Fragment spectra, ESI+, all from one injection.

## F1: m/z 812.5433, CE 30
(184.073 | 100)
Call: Ion formula C44H79NO10P+; adduct and structure open. Likely class: Glycerophospholipids. Retention time: 5.5 min.

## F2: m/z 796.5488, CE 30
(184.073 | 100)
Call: Likely formula C44H78NO9P ([M+H]+, ion C44H79NO9P+). Likely class: Glycerophospholipids. Retention time: 5.5 min.

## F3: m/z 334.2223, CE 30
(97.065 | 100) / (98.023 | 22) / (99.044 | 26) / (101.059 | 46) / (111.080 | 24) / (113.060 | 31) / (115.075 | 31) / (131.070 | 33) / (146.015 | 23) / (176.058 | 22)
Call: Ion formula C16H32NO6+; adduct and structure open. Retention time: 5.5 min.

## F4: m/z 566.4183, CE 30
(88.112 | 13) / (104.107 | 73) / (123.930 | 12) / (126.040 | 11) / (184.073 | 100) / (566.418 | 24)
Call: Level 3: LPC 21:0 | C29H60NO7P | [M+H]+. The spectrum gives chain length, not branching or attachment site. Retention time: 5.6 min.

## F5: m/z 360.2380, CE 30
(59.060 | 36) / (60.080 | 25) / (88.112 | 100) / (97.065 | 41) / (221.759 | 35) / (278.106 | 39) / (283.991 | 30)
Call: Ion formula C18H34NO6+; adduct and structure open. This ion alone may not settle the call. Retention time: 5.6 min.

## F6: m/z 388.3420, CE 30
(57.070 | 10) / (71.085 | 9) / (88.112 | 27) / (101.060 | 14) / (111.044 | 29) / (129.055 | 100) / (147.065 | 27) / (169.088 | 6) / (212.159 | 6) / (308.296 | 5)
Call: Ion formula C22H46NO4+; adduct and structure open. Likely class: Fatty Acyls. Retention time: 5.6 min.

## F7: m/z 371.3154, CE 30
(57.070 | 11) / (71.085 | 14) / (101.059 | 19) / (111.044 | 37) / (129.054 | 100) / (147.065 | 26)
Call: Peaks explained: 129.054 C6H9O3+, 111.044 C6H7O2+. C22H42O4, seen as [M+H]+. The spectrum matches Di(2-ethylhexyl) adipate, CCCCC(CC)COC(=O)CCCCC(=O)OCC(CC)CCCC (MSI level 2). Belongs to Lipids and lipid-like molecules > Fatty Acyls. Retention time: 5.6 min.

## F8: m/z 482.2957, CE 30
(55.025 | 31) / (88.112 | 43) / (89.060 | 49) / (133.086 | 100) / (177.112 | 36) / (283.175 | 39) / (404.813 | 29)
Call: Ion formula C22H44NO10+; adduct and structure open. Retention time: 5.7 min.

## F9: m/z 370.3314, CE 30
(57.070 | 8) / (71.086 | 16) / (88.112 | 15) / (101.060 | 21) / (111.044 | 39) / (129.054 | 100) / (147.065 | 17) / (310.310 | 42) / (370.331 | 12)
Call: Fragment formulas: 310.310 C20H40NO+, 129.054 C6H9O3+, 111.044 C6H7O2+. Ion formula C22H44NO3+; adduct and structure open. Likely class: Fatty Acyls. Retention time: 5.7 min.

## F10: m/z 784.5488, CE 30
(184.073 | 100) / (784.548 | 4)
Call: Best ion formula, uncertain: C43H79NO9P+. Retention time: 5.7 min.

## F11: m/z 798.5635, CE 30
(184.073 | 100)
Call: Lipid PC 36:4;O (C44H80NO9P, [M+H]+); chains and positions are not fixed. Retention time: 5.7 min.

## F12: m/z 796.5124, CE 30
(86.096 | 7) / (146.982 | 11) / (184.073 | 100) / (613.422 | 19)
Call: Likely formula C43H74NO10P ([M+H]+, ion C43H75NO10P+). Retention time: 5.7 min.

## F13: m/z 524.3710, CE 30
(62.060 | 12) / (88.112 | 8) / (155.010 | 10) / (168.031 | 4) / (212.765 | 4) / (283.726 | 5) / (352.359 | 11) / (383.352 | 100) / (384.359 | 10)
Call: LPE 21:0, C26H54NO7P, [M+H]+; lysophosphatidylethanolamine by its class-specific fragments. Retention time: 5.7 min.

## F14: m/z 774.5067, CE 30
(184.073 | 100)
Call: Likely formula C44H72NO8P ([M+H]+, ion C44H73NO8P+). Likely class: Glycerophospholipids. Retention time: 5.8 min.

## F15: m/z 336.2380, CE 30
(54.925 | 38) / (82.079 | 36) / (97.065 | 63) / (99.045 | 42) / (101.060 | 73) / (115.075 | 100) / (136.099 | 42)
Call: Ion formula C16H34NO6+; adduct and structure open. Retention time: 5.8 min.

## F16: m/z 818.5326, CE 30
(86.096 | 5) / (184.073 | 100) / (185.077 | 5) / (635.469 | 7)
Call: Lipid PC 38:8;O (C46H76NO9P, [M+H]+); chains and positions are not fixed. Retention time: 5.8 min.

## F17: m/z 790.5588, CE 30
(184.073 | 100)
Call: Likely formula C42H80NO10P ([M+H]+, ion C42H81NO10P+). Likely class: Glycerophospholipids. Retention time: 5.9 min.

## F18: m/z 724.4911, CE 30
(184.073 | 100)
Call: Likely formula C40H70NO8P ([M+H]+, ion C40H71NO8P+). Likely class: Glycerophospholipids. Retention time: 5.9 min.

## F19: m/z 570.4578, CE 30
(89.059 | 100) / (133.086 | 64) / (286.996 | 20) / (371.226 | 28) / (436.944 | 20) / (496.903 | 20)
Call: Fragment formulas: 133.086 C6H13O3+, 89.059 C4H9O2+. Likely formula C29H60O9 ([M+NH4]+, ion C29H64NO9+). Likely class: Organooxygen compounds. Retention time: 6.0 min.
Structure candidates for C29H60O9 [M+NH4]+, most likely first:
CCCCCCCCCCCC(C)OCCOCCOCCOCCOCCOCCOCCOCCO (0.26)
CCCCCCCCCCCCCOCCOCCOCCOCCOCCOCCOCCOCCO (0.14)
CCCCCCCCCCC(CC)OCCOCCOCCOCCOCCOCCOCCOCCO (in silico) (0.04)
CCCCCCC(CCCCCC)OCCOCCOCCOCCOCCOCCOCCOCCO (in silico) (0.03)
none of these (0.53)

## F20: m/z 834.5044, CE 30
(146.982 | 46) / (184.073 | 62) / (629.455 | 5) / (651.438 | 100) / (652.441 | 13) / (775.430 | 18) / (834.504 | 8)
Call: Best ion formula, uncertain: C47H74NNaO8P+. Retention time: 6.0 min.

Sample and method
Mass spectrometer: Thermo Orbitrap ID-X Tribrid
Run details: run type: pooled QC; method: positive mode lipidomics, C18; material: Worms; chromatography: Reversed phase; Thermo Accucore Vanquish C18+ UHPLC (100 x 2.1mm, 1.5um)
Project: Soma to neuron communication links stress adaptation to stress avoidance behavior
